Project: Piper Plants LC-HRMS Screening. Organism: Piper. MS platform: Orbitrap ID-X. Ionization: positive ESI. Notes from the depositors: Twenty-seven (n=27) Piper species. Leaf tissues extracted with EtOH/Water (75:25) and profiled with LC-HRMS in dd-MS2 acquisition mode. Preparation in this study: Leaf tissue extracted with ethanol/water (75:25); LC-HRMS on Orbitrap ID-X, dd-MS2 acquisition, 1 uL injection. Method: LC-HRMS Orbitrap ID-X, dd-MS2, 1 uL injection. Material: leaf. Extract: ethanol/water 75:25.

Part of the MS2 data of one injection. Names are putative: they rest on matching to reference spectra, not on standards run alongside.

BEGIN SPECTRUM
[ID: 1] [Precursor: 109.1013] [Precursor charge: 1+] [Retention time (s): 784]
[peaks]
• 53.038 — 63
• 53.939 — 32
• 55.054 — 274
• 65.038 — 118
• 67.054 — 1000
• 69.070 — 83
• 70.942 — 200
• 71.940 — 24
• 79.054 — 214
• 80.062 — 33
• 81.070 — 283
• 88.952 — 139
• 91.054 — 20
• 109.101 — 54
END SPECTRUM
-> The ion is C8H13+.
Peak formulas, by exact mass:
  m/z 53.038 C4H5+
  m/z 55.054 C4H7+
  m/z 65.038 C5H5+
  m/z 67.054 C5H7+
  m/z 69.070 C5H9+
  m/z 79.054 C6H7+
  m/z 81.070 C6H9+
  m/z 109.101 C8H13+ precursor

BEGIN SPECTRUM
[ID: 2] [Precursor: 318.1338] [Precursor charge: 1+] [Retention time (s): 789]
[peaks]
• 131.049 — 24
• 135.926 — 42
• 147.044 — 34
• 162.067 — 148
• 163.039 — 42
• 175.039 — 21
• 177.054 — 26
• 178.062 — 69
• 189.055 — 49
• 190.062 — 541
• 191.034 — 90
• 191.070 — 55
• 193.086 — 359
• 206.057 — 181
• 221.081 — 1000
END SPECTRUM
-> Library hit: Piperlongumine; C17H19NO5; [M+H]+; COc1cc(C=CC(=O)N2CCC=CC2=O)cc(OC)c1OC. (Phenylpropanoids and polyketides > Cinnamic acids and derivatives).
Peak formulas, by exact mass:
  m/z 162.067 C10H10O2+•
  m/z 189.055 C11H9O3+
  m/z 190.062 C11H10O3+•
  m/z 191.034 C10H7O4+
  m/z 191.070 C11H11O3+
  m/z 193.086 C11H13O3+
  m/z 206.057 C11H10O4+•
  m/z 221.081 C12H13O4+

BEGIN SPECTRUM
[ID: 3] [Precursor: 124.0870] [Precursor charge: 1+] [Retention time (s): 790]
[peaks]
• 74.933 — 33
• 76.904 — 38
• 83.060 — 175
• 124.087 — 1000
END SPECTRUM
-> The ion is C6H10N3+.
Peak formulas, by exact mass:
  m/z 83.060 C4H7N2+
  m/z 124.087 C6H10N3+ precursor

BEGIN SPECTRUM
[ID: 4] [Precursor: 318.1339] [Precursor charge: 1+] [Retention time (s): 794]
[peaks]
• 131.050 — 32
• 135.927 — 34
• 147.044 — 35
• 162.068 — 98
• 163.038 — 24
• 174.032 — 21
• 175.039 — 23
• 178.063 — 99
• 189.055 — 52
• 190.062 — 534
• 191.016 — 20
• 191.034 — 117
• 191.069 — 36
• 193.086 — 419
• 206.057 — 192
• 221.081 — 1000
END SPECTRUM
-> Piperlongumine, C17H19NO5, [M+H]+, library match (level 2). SMILES COc1cc(C=CC(=O)N2CCC=CC2=O)cc(OC)c1OC. (Phenylpropanoids and polyketides > Cinnamic acids and derivatives).
Peak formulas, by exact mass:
  m/z 147.044 C9H7O2+ coumaroyl acylium
  m/z 163.038 C9H7O3+ caffeoyl acylium
  m/z 175.039 C10H7O3+
  m/z 189.055 C11H9O3+
  m/z 190.062 C11H10O3+•
  m/z 191.034 C10H7O4+
  m/z 191.069 C11H11O3+
  m/z 193.086 C11H13O3+
  m/z 206.057 C11H10O4+•
  m/z 221.081 C12H13O4+

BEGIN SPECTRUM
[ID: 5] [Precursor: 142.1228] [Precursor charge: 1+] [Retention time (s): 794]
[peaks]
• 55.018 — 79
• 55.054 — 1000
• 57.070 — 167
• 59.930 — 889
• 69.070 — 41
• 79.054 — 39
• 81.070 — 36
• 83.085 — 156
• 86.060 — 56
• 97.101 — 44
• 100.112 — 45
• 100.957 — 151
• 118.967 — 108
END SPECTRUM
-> The ion is C8H16NO+.
Peak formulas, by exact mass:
  m/z 55.018 C3H3O+
  m/z 55.054 C4H7+
  m/z 57.070 C4H9+
  m/z 69.070 C5H9+
  m/z 83.085 C6H11+
  m/z 86.060 C4H8NO+
  m/z 97.101 C7H13+
  m/z 100.112 C6H14N+

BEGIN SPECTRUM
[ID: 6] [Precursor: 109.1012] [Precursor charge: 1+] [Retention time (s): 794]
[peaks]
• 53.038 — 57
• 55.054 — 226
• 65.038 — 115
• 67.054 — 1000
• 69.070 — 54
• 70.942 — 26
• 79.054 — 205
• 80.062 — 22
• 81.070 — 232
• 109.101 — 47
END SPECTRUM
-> The ion is C8H13+.
Peak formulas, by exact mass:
  m/z 53.038 C4H5+
  m/z 55.054 C4H7+
  m/z 65.038 C5H5+
  m/z 67.054 C5H7+
  m/z 69.070 C5H9+
  m/z 79.054 C6H7+
  m/z 81.070 C6H9+
  m/z 109.101 C8H13+ precursor

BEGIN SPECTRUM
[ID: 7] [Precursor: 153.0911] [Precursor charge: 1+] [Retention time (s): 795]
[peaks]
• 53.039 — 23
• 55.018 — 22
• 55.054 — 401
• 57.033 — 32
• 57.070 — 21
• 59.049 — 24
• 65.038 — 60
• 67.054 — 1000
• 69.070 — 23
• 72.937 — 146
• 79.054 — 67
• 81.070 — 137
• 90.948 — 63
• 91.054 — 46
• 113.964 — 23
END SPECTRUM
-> The ion is C9H13O2+.
Peak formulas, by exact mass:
  m/z 55.054 C4H7+
  m/z 65.038 C5H5+
  m/z 67.054 C5H7+
  m/z 79.054 C6H7+
  m/z 81.070 C6H9+
  m/z 91.054 C7H7+

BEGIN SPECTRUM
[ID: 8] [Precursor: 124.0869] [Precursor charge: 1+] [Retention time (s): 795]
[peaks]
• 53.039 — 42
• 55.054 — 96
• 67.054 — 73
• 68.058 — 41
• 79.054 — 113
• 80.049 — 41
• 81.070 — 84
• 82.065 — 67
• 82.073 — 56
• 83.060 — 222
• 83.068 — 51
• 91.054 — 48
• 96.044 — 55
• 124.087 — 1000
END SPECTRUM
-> The ion is C6H10N3+.
Peak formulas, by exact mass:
  m/z 53.039 C4H5+
  m/z 55.054 C4H7+
  m/z 67.054 C5H7+
  m/z 80.049 C5H6N+
  m/z 82.065 C5H8N+
  m/z 83.060 C4H7N2+
  m/z 124.087 C6H10N3+ precursor
